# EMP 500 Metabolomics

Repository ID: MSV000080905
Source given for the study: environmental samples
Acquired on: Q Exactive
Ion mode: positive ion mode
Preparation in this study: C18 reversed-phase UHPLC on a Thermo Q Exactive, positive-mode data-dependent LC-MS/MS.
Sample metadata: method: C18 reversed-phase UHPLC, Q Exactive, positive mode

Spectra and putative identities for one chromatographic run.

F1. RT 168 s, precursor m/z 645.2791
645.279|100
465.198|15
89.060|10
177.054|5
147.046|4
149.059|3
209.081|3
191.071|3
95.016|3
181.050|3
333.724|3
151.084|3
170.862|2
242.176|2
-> Not annotated.

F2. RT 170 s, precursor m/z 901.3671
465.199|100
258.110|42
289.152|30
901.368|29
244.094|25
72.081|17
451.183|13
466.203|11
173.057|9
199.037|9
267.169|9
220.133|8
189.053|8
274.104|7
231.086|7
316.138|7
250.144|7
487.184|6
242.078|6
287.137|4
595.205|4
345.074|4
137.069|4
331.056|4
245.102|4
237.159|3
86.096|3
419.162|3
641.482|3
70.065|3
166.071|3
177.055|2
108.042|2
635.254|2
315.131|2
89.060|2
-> Unknown.

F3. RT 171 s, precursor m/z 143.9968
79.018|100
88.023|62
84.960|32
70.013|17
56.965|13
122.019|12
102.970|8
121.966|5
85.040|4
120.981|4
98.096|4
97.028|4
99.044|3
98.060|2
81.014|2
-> Unknown.

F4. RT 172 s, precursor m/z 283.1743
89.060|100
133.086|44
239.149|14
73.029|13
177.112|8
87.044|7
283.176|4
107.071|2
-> Peaks explained: 239.149 C10H23O6+, 133.086 C6H13O3+, 89.060 C4H9O2+. C12H26O7, seen as [M+H]+. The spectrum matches Hexaethylene glycol, OCCOCCOCCOCCOCCOCCO (MSI level 2).

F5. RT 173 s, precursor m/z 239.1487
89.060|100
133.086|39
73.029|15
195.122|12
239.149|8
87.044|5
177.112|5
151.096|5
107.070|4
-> Ion formula C10H23O6+; adduct and structure open. Likely class: Organooxygen compounds. Possibly formed in the source.

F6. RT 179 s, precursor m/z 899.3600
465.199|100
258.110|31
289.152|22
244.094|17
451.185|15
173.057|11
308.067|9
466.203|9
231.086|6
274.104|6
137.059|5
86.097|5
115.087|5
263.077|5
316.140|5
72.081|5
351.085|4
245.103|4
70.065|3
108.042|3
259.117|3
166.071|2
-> Not annotated.

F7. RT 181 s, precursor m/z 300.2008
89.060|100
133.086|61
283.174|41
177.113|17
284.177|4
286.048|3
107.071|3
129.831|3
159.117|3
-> Main product ions: 283.174 C12H27O7+, 133.086 C6H13O3+, 89.060 C4H9O2+. C12H26O7, seen as [M+NH4]+; assigned to Hexaethylene glycol, OCCOCCOCCOCCOCCOCCO.
Structure candidates for C12H26O7 [M+NH4]+, most likely first: Hexaethylene glycol, OCCOCCOCCOCCOCCOCCO (0.94) | something else (0.06)

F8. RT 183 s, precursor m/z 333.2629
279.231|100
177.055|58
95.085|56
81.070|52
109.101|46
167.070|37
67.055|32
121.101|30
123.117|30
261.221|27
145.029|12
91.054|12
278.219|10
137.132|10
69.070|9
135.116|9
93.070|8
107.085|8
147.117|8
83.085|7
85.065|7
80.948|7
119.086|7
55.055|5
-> Fragments: 279.231 C18H31O2+, 95.085 C7H11+, 81.070 C6H9+. Likely formula C18H36O5 ([M+H]+, ion C18H37O5+). Likely class: Fatty Acyls.
Structure candidates for C18H36O5 [M+H]+, most likely first: CCCCCC(O)C(O)CC(O)CCCCCCCCC(=O)O (in silico) (0.05) | 9,10,13-trihydroxystearic acid, CCCCCC(O)CCC(O)C(O)CCCCCCCC(=O)O (0.04) | 9,12,13-trihydroxyoctadecanoic acid, CCCCCC(O)C(O)CCC(O)CCCCCCCC(=O)O (in silico) (0.03) | something else (0.88)

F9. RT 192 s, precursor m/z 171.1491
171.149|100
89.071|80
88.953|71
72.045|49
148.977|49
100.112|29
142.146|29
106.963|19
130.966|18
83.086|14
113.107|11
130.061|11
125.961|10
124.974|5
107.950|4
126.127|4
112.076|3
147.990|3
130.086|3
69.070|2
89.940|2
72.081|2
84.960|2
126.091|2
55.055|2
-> Peaks explained: 100.112 C6H14N+, 89.071 C3H9N2O+, 83.086 C6H11+, 72.045 C3H6NO+. Likely formula C9H18N2O ([M+H]+, ion C9H19N2O+).
Structure candidates for C9H18N2O [M+H]+, most likely first: 3-Cyclohexyl-1,1-dimethylurea, CN(C)C(=O)NC1CCCCC1 (0.33) | 1-Cyclohexyl-3-ethylurea, CCNC(=O)NC1CCCCC1 (0.04) | something else (0.63)

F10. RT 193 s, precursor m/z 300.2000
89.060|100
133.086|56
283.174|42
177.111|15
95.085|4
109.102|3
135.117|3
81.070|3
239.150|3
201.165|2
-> Main product ions: 283.174 C12H27O7+, 133.086 C6H13O3+, 95.085 C7H11+, 89.060 C4H9O2+. C12H26O7, seen as [M+NH4]+; assigned to Hexaethylene glycol, OCCOCCOCCOCCOCCOCCO. Likely class: Organooxygen compounds.
Structure candidates for C12H26O7 [M+NH4]+, most likely first: Hexaethylene glycol, OCCOCCOCCOCCOCCOCCO (0.93) | something else (0.07)

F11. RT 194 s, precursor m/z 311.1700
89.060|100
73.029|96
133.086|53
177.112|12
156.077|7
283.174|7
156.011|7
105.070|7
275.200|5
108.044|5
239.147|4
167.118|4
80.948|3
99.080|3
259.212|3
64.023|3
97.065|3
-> Fragment formulas: 133.086 C6H13O3+, 89.060 C4H9O2+, 73.029 C3H5O2+. Likely formula C13H26O8 ([M+H]+, ion C13H27O8+). Likely class: Carboxylic acids and derivatives.
Structure candidates for C13H26O8 [M+H]+, most likely first: O=COCCOCCOCCOCCOCCOCCO (0.58) | O=C(O)CCOCCOCCOCCOCCOCCO (0.03) | something else (0.39)

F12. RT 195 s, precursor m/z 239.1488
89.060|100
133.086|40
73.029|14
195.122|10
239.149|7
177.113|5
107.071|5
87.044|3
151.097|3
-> Assigned ions: 195.122 C8H19O5+, 133.086 C6H13O3+, 89.060 C4H9O2+, 73.029 C3H5O2+. Ion formula C10H23O6+; adduct and structure open. Likely class: Organooxygen compounds. Possibly formed in the source.

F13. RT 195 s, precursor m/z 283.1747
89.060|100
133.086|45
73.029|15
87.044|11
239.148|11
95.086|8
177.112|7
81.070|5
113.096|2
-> Hexaethylene glycol, C12H26O7, [M+H]+, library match (level 2). SMILES OCCOCCOCCOCCOCCOCCO Possibly an in-source product of F10.

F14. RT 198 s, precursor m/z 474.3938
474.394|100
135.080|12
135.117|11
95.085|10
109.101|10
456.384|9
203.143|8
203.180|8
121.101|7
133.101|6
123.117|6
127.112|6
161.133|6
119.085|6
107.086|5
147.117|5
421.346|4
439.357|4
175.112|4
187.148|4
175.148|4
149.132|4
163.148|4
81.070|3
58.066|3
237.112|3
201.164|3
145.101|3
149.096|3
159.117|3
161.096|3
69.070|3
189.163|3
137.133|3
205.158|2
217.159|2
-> Assigned ions: 135.117 C10H15+, 135.080 C9H11O+, 95.085 C7H11+. Ion formula C30H52NO3+; adduct and structure open.

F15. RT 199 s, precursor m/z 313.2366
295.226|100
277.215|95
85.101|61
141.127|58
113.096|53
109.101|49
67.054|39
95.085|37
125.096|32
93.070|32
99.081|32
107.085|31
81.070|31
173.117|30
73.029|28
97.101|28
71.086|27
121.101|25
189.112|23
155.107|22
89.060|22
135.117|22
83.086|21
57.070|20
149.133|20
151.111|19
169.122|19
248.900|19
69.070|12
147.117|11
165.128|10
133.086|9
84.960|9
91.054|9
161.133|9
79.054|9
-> Assigned ions: 295.226 C18H31O3+, 277.215 C18H29O2+, 85.101 C6H13+. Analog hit: FA 18:1;O2 | [M+H-H2O]+ | delta +15.9949 | +O. Ion formula C18H33O4+. The scaffold is a hypothesis.

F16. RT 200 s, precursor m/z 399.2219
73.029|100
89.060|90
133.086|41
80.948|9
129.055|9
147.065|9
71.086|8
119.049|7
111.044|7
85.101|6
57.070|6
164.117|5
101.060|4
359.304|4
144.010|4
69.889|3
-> Likely formula C17H34O10 ([M+H]+, ion C17H35O10+).
Structure candidates for C17H34O10 [M+H]+, most likely first: O=COCCOCCOCCOCCOCCOCCOCCOCCO (in silico) (0.17) | O=C(O)CCOCCOCCOCCOCCOCCOCCOCCO (0.15) | something else (0.68)

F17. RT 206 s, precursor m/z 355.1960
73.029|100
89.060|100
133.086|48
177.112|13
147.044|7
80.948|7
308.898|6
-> Fragment formulas: 177.112 C8H17O4+, 147.044 C9H7O2+, 133.086 C6H13O3+, 89.060 C4H9O2+, 73.029 C3H5O2+. Likely formula C15H30O9 ([M+H]+, ion C15H31O9+). Likely class: Carboxylic acids and derivatives.
Structure candidates for C15H30O9 [M+H]+, most likely first: O=COCCOCCOCCOCCOCCOCCOCCO (in silico) (0.22) | something else (0.78)

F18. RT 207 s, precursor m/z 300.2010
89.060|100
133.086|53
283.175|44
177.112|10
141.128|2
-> Main product ions: 283.175 C12H27O7+, 133.086 C6H13O3+, 89.060 C4H9O2+. C12H26O7, seen as [M+NH4]+; assigned to Hexaethylene glycol, OCCOCCOCCOCCOCCOCCO. Likely class: Organooxygen compounds.
Structure candidates for C12H26O7 [M+NH4]+, most likely first: Hexaethylene glycol, OCCOCCOCCOCCOCCOCCO (0.94) | something else (0.06)
